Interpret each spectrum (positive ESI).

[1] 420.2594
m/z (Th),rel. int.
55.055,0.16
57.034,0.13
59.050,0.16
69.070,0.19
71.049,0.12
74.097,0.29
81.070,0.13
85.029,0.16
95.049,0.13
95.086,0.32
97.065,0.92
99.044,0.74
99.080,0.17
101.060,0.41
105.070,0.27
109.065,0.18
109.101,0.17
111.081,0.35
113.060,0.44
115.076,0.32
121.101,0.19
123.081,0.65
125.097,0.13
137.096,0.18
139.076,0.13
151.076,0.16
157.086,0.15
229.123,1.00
Ion formula C20H38NO8+; adduct and structure open. tR 3.8 min.
Fragment ions: m/z 229.123 C15H17O2+; m/z 157.086 C8H13O3+; m/z 151.076 C9H11O2+; m/z 139.076 C8H11O2+; m/z 137.096 C9H13O+; m/z 125.097 C8H13O+; m/z 115.076 C6H11O2+; m/z 113.060 C6H9O2+; m/z 111.081 C7H11O+; m/z 109.101 C8H13+; m/z 109.065 C7H9O+; m/z 105.070 C8H9+; m/z 101.060 C5H9O2+; m/z 99.080 C6H11O+; m/z 99.044 C5H7O2+; m/z 97.065 C6H9O+; m/z 95.086 C7H11+; m/z 95.049 C6H7O+; m/z 85.029 C4H5O2+; m/z 81.070 C6H9+; m/z 71.049 C4H7O+; m/z 69.070 C5H9+; m/z 59.050 C3H7O+; m/z 57.034 C3H5O+; m/z 55.055 C4H7+

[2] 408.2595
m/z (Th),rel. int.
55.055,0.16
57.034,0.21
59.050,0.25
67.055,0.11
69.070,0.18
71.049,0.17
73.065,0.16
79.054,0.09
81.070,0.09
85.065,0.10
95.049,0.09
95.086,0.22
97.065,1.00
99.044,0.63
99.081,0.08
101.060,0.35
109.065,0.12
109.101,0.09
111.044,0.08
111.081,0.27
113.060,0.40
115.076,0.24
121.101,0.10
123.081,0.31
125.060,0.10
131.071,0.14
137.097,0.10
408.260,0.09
Likely formula C19H34O8 ([M+NH4]+, ion C19H38NO8+). tR 3.8 min.
Fragment ions: m/z 408.260 precursor; m/z 137.097 C9H13O+; m/z 131.071 C6H11O3+; m/z 125.060 C7H9O2+; m/z 115.076 C6H11O2+; m/z 113.060 C6H9O2+; m/z 111.081 C7H11O+; m/z 111.044 C6H7O2+; m/z 109.101 C8H13+; m/z 109.065 C7H9O+; m/z 101.060 C5H9O2+; m/z 99.081 C6H11O+; m/z 99.044 C5H7O2+; m/z 97.065 C6H9O+; m/z 95.086 C7H11+; m/z 95.049 C6H7O+; m/z 85.065 C5H9O+; m/z 81.070 C6H9+; m/z 79.054 C6H7+; m/z 73.065 C4H9O+; m/z 71.049 C4H7O+; m/z 69.070 C5H9+; m/z 67.055 C5H7+; m/z 59.050 C3H7O+; m/z 57.034 C3H5O+; m/z 55.055 C4H7+

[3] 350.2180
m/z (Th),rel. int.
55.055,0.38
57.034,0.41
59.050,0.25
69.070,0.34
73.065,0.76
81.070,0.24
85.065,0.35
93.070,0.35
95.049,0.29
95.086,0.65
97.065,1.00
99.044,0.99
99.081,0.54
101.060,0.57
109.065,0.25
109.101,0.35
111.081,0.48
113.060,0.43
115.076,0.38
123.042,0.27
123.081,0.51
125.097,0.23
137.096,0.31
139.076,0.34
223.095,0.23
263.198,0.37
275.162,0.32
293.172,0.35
Likely formula C16H28O7 ([M+NH4]+, ion C16H32NO7+). tR 3.9 min.
Fragment ions: m/z 139.076 C8H11O2+; m/z 137.096 C9H13O+; m/z 125.097 C8H13O+; m/z 115.076 C6H11O2+; m/z 113.060 C6H9O2+; m/z 111.081 C7H11O+; m/z 109.101 C8H13+; m/z 109.065 C7H9O+; m/z 101.060 C5H9O2+; m/z 99.081 C6H11O+; m/z 99.044 C5H7O2+; m/z 97.065 C6H9O+; m/z 95.086 C7H11+; m/z 95.049 C6H7O+; m/z 93.070 C7H9+; m/z 85.065 C5H9O+; m/z 81.070 C6H9+; m/z 73.065 C4H9O+; m/z 69.070 C5H9+; m/z 59.050 C3H7O+; m/z 57.034 C3H5O+; m/z 55.055 C4H7+

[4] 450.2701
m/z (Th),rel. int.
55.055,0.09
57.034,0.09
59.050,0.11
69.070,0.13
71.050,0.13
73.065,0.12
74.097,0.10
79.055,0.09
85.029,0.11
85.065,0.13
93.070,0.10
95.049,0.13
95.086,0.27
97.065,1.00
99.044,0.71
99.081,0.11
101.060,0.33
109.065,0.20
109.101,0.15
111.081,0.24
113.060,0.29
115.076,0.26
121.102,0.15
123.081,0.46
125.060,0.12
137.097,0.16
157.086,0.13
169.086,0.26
Likely formula C21H36O9 ([M+NH4]+, ion C21H40NO9+). tR 3.8 min.
Fragment ions: m/z 169.086 C9H13O3+; m/z 157.086 C8H13O3+; m/z 137.097 C9H13O+; m/z 125.060 C7H9O2+; m/z 115.076 C6H11O2+; m/z 113.060 C6H9O2+; m/z 111.081 C7H11O+; m/z 109.101 C8H13+; m/z 109.065 C7H9O+; m/z 101.060 C5H9O2+; m/z 99.081 C6H11O+; m/z 99.044 C5H7O2+; m/z 97.065 C6H9O+; m/z 95.086 C7H11+; m/z 95.049 C6H7O+; m/z 93.070 C7H9+; m/z 85.065 C5H9O+; m/z 85.029 C4H5O2+; m/z 79.055 C6H7+; m/z 73.065 C4H9O+; m/z 71.050 C4H7O+; m/z 69.070 C5H9+; m/z 59.050 C3H7O+; m/z 57.034 C3H5O+; m/z 55.055 C4H7+

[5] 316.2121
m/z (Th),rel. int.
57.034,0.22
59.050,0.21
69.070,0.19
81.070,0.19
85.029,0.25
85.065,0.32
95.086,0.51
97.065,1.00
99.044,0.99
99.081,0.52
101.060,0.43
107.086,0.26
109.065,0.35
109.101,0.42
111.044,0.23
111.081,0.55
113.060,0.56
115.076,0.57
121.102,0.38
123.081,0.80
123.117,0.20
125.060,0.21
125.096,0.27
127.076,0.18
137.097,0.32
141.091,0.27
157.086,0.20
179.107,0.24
Likely formula C16H26O5 ([M+NH4]+, ion C16H30NO5+). tR 3.9 min.
Fragment ions: m/z 157.086 C8H13O3+; m/z 141.091 C8H13O2+; m/z 137.097 C9H13O+; m/z 127.076 C7H11O2+; m/z 125.096 C8H13O+; m/z 125.060 C7H9O2+; m/z 123.117 C9H15+; m/z 115.076 C6H11O2+; m/z 113.060 C6H9O2+; m/z 111.081 C7H11O+; m/z 111.044 C6H7O2+; m/z 109.101 C8H13+; m/z 109.065 C7H9O+; m/z 107.086 C8H11+; m/z 101.060 C5H9O2+; m/z 99.081 C6H11O+; m/z 99.044 C5H7O2+; m/z 97.065 C6H9O+; m/z 95.086 C7H11+; m/z 85.065 C5H9O+; m/z 85.029 C4H5O2+; m/z 81.070 C6H9+; m/z 69.070 C5H9+; m/z 59.050 C3H7O+; m/z 57.034 C3H5O+

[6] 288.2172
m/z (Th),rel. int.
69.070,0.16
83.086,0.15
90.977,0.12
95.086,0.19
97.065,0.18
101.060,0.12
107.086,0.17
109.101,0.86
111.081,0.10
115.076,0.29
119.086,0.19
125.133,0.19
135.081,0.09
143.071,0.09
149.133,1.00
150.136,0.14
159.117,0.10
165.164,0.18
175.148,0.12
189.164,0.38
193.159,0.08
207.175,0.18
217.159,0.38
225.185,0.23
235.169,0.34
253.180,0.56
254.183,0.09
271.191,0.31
Ion formula C15H30NO4+; adduct and structure open. tR 4.0 min.
Fragment ions: m/z 271.191 C15H27O4+ (loss of NH3); m/z 253.180 C15H25O3+ (loss of H2O + NH3); m/z 235.169 C15H23O2+ (loss of 2 H2O + NH3); m/z 225.185 C14H25O2+ (loss of CH5NO2); m/z 217.159 C15H21O+ (loss of H9NO3); m/z 207.175 C14H23O+ (loss of CH7NO3); m/z 193.159 C13H21O+ (loss of C2H9NO3); m/z 189.164 C14H21+ (loss of CH9NO4); m/z 175.148 C13H19+; m/z 165.164 C12H21+; m/z 159.117 C12H15+; m/z 149.133 C11H17+; m/z 143.071 C7H11O3+; m/z 135.081 C9H11O+; m/z 125.133 C9H17+; m/z 119.086 C9H11+; m/z 115.076 C6H11O2+; m/z 111.081 C7H11O+; m/z 109.101 C8H13+; m/z 107.086 C8H11+; m/z 101.060 C5H9O2+; m/z 97.065 C6H9O+; m/z 95.086 C7H11+; m/z 83.086 C6H11+; m/z 69.070 C5H9+

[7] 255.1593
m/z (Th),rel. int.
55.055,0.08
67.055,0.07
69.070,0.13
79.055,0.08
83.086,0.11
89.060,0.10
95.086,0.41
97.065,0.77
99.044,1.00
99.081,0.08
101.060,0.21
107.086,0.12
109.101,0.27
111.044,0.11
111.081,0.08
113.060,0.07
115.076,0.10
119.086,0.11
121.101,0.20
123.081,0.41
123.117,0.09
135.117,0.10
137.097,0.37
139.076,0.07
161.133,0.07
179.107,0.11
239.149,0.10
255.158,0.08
Ion formula C14H23O4+; adduct and structure open. tR 3.9 min.
Fragment ions: m/z 255.158 precursor; m/z 179.107 C11H15O2+ (loss of C3H8O2); m/z 161.133 C12H17+ (loss of C2H6O4); m/z 139.076 C8H11O2+; m/z 137.097 C9H13O+; m/z 135.117 C10H15+; m/z 123.117 C9H15+; m/z 119.086 C9H11+; m/z 115.076 C6H11O2+; m/z 113.060 C6H9O2+; m/z 111.081 C7H11O+; m/z 111.044 C6H7O2+; m/z 109.101 C8H13+; m/z 107.086 C8H11+; m/z 101.060 C5H9O2+; m/z 99.081 C6H11O+; m/z 99.044 C5H7O2+; m/z 97.065 C6H9O+; m/z 95.086 C7H11+; m/z 83.086 C6H11+; m/z 79.055 C6H7+; m/z 69.070 C5H9+; m/z 67.055 C5H7+; m/z 55.055 C4H7+

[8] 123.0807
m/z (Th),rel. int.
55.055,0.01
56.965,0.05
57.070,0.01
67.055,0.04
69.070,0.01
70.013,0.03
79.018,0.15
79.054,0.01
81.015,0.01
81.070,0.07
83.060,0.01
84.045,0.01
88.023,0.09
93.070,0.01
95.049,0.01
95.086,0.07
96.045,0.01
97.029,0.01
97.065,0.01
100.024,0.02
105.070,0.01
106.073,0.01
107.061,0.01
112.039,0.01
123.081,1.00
Likely formula C8H10O ([M+H]+, ion C8H11O+). tR 3.9 min.
Fragment ions: m/z 105.070 C8H9+ (loss of H2O); m/z 97.065 C6H9O+ (loss of C2H2); m/z 95.086 C7H11+ (loss of CO); m/z 95.049 C6H7O+ (loss of C2H4); m/z 93.070 C7H9+ (loss of CH2O); m/z 81.070 C6H9+ (loss of C2H2O); m/z 79.054 C6H7+ (loss of C2H4O); m/z 79.018 C5H3O+ (loss of C3H8); m/z 67.055 C5H7+ (loss of C3H4O); m/z 57.070 C4H9+ (loss of C4H2O); m/z 55.055 C4H7+ (loss of C4H4O)

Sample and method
Organism: Mus musculus
Acquired on: Q Exactive
Preparation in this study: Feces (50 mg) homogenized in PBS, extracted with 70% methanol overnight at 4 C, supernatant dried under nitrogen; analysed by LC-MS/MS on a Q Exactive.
Sample metadata: material: feces; treatment: mono-colonized with Prevotella buccae
Data set: Mono-Colonized GF Reporter Mice
Tags: Germ-free, Mouse
MassIVE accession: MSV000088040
